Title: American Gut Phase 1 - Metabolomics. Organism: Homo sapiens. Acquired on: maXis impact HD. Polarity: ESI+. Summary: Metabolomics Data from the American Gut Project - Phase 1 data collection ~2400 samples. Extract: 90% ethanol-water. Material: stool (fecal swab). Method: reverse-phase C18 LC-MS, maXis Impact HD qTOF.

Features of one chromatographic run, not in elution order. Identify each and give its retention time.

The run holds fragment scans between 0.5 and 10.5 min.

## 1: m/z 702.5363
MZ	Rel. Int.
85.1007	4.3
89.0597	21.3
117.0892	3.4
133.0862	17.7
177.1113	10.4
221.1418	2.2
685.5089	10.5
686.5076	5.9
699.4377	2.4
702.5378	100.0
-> Main product ions: 685.5089 C35H73O12+, 177.1113 C8H17O4+, 133.0862 C6H13O3+, 89.0597 C4H9O2+. Composition C35H76NO12+; not identified further. Retention time: 6.9 min.

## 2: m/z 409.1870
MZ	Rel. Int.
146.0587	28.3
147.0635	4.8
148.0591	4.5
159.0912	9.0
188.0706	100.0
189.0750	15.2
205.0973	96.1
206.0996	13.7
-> Fragment formulas: 205.0973 C11H13N2O2+, 188.0706 C11H10NO2+. Composition C22H25N4O4+; not identified further. Retention time: 2.2 min.

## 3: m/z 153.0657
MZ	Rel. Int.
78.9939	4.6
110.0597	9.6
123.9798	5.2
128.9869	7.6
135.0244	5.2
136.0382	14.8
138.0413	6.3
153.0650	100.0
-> Fragments: 136.0382 C7H6NO2+, 110.0597 C6H8NO+. C7H9N2O2+; most likely C7H8N2O2 as [M+H]+. No structure assigned. Retention time: 0.8 min.
Possible structures for C7H8N2O2 [M+H]+ (probability): N1-Methyl-2-pyridone-5-carboxamide, Cn1cc(C(N)=O)ccc1=O: 0.35; 5-methyl-4-oxo-3H-pyridine-3-carboxamide, CC1=CN=CC(C(N)=O)C1=O: 0.07; N1-Methyl-4-pyridone-3-carboxamide, Cn1ccc(=O)c(C(N)=O)c1: 0.05; not listed: 0.53

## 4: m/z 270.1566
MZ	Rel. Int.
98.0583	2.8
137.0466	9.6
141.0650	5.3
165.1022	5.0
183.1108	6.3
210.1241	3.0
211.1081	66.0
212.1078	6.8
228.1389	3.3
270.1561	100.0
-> Assigned ions: 211.1081 C10H15N2O3+, 210.1241 C10H16N3O2+, 165.1022 C9H13N2O+, 141.0650 C6H9N2O2+. C11H20N5O3+; most likely C11H19N5O3 as [M+H]+. No structure assigned. Likely class: Carboxylic acids and derivatives. Retention time: 0.7 min.
Possible structures for C11H19N5O3 [M+H]+ (probability): N=C(N)NCCCC1NC(=O)C2CC(O)CN2C1=O (in silico): 0.15; NC(N)=NCCCC1NC2CCC(C(=O)O)N2C1=O (in silico): 0.03; not listed: 0.82

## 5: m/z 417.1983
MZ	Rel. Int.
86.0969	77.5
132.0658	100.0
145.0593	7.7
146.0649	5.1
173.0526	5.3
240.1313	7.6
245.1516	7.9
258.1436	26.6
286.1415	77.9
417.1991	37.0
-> Fragment formulas: 258.1436 C11H20N3O4+, 132.0658 C5H10NO3+, 86.0969 C5H12N+. C17H29N4O8+; most likely C17H28N4O8 as [M+H]+. No structure assigned. Likely class: Carboxylic acids and derivatives. Retention time: 2.3 min.
Possible structures for C17H28N4O8 [M+H]+ (probability): CCC(C)C(NC(=O)C(CC(=O)O)NC(=O)CN)C(=O)N1CC(O)CC1C(=O)O (in silico): 0.07; CC(C)CC(NC(=O)CNC(=O)C(N)CC(=O)O)C(=O)N1CC(O)CC1C(=O)O (in silico): 0.07; CCC(C)C(NC(=O)CNC(=O)C(N)CC(=O)O)C(=O)N1CC(O)CC1C(=O)O (in silico): 0.04; not listed: 0.82

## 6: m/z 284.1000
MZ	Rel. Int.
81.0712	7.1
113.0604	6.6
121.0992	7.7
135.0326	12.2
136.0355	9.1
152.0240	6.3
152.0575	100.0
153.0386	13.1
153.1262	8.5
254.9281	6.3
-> C10H14N5O5+; most likely C10H13N5O5 as [M+H]+. No structure assigned. Retention time: 0.9 min.
Possible structures for C10H13N5O5 [M+H]+ (probability): Guanosine, Nc1nc2c(ncn2C2OC(CO)C(O)C2O)c(=O)[nH]1: 0.41; not listed: 0.59

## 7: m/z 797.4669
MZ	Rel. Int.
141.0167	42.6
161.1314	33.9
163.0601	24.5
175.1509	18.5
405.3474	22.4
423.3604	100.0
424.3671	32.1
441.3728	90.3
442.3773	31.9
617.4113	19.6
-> Fragment formulas: 617.4113 C29H61O13+, 441.3728 C30H49O2+, 423.3604 C30H47O+, 163.0601 C6H11O5+, 161.1314 C12H17+. Composition C42H69O14+; not identified further. Retention time: 5.0 min.
Possible structures for C42H68O14 [M+H]+ (probability): Soyasaponin III, CC1(C)CC(O)C2(C)CCC3(C)C(=CCC4C5(C)CCC(OC6OC(C(=O)O)C(O)C(O)C6OC6OC(CO)C(O)C(O)C6O)C(C)(CO)C5CCC43C)C2C1: 0.19; CC1(C)CCC2(CO)C(O)CC3(C)C(=CCC4C5(C)CCC(OC6OC(C(=O)O)C(O)C(OC7OC(CO)C(O)C(O)C7O)C6O)C(C)(C)C5CCC43C)C2C1: 0.11; not listed: 0.70

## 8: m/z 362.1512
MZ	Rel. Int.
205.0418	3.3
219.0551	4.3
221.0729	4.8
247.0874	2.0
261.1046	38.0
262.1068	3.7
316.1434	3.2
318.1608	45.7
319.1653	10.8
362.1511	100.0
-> Peaks explained: 318.1608 C17H21FN3O2+, 316.1434 C17H19FN3O2+, 221.0729 C11H10FN2O2+, 219.0551 C11H8FN2O2+. C18H20FN3O4, seen as [M+H]+; assigned to Levofloxacin, CC1COc2c(N3CCN(C)CC3)c(F)cc3c(=O)c(C(=O)O)cn1c23. Retention time: 2.8 min.
Possible structures for C18H20FN3O4 [M+H]+ (probability): Levofloxacin, CC1COc2c(N3CCN(C)CC3)c(F)cc3c(=O)c(C(=O)O)cn1c23: 0.91; not listed: 0.09

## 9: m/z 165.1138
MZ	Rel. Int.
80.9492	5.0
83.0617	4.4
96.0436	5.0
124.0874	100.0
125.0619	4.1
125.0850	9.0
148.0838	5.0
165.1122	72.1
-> Composition C8H13N4+; not identified further. Retention time: 10.1 min.

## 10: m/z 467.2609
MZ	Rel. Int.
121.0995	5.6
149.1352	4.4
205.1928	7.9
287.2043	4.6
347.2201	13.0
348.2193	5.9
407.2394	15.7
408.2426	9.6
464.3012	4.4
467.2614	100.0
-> Composition C23H40NaO8+; not identified further. Retention time: 6.4 min.

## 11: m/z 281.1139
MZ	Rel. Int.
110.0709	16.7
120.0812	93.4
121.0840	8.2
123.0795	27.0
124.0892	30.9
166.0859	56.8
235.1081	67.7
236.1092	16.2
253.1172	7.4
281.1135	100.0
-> Main product ions: 235.1081 C12H15N2O3+, 166.0859 C9H12NO2+, 123.0795 C8H11O+, 120.0812 C8H10N+. C13H17N2O5+; most likely C13H16N2O5 as [M+H]+. No structure assigned. Retention time: 2.3 min.
Possible structures for C13H16N2O5 [M+H]+ (probability): beta-aspartyl-phenylalanine, NC(CC(=O)NC(Cc1ccccc1)C(=O)O)C(=O)O: 0.11; Asp-Phe, NC(CC(=O)O)C(=O)NC(Cc1ccccc1)C(=O)O: 0.04; not listed: 0.85

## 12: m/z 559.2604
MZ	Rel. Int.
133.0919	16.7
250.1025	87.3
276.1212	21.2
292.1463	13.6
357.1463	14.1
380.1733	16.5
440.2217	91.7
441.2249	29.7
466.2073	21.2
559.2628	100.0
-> Main product ions: 357.1463 C24H21O3+, 276.1212 C15H18NO4+, 250.1025 C17H13FN+. C33H36FN2O5+; most likely C33H35FN2O5 as [M+H]+. No structure assigned. Retention time: 5.4 min.

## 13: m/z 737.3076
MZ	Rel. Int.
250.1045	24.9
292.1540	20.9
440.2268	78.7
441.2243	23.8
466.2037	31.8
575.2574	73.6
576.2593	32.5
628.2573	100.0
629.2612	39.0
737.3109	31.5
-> C39H46FN2O11+; most likely C39H45FN2O11 as [M+H]+. No structure assigned. Retention time: 4.7 min.

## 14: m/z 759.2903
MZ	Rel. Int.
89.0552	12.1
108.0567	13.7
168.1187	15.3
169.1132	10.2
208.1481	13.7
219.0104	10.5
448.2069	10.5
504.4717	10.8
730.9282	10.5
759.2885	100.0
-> C39H45FN2NaO11+; most likely C39H45FN2O11 as [M+Na]+. No structure assigned. This ion alone may not settle the call. Retention time: 4.7 min.

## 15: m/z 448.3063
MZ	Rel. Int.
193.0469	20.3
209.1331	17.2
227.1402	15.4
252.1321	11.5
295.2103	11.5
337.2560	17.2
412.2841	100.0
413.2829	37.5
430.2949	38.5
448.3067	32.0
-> Fragments: 430.2949 C26H40NO4+, 412.2841 C26H38NO3+, 209.1331 C16H17+. Composition C26H42NO5+; not identified further. Likely class: Steroids and steroid derivatives. Retention time: 4.4 min.
Possible structures (probability): 7-oxo-glycolithocholate, CC(CCC(=O)NCC(=O)O)C1CCC2C3C(=O)CC4CC(O)CCC4(C)C3CCC12C as [M+H]+: 0.07; CC(CCC(=O)NCC(=O)O)C1CCC2C3CC(O)C4CC(O)CCC4(C)C3CC(O)C12C as [M+H-H2O]+: 0.04; not listed: 0.89

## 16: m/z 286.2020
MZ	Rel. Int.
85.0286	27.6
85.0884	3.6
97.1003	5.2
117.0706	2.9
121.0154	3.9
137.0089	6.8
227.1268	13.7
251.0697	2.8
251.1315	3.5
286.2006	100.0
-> Fragments: 227.1268 C12H19O4+, 97.1003 C7H13+, 85.0286 C4H5O2+. Composition C15H28NO4+; not identified further. Retention time: 3.6 min.

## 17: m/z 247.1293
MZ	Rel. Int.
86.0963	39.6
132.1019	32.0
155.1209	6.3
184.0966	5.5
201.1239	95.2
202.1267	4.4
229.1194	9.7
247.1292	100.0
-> Composition C10H19N2O5+; not identified further. This ion alone may not settle the call. Retention time: 2.0 min.
